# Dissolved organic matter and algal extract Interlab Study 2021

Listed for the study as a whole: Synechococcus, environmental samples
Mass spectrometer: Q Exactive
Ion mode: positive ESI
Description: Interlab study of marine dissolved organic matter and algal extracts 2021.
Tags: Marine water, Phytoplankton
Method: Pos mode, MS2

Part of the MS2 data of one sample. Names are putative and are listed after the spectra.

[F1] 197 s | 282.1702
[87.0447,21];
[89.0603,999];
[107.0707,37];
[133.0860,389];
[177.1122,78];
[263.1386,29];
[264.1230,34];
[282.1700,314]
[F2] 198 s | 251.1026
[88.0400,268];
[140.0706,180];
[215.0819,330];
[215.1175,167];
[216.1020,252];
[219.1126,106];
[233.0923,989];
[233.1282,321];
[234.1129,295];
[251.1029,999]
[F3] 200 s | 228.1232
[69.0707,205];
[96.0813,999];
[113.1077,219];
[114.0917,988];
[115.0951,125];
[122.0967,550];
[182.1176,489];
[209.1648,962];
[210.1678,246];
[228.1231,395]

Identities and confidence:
F1 (282.1702): Ion formula C15H24NO4+; adduct and structure open. (p = 1.00)
F2 (251.1026): Ion formula C12H15N2O4+; adduct and structure open. (p = 0.95)
F3 (228.1232): Ion formula C11H18NO4+; adduct and structure open. (p = 1.00)
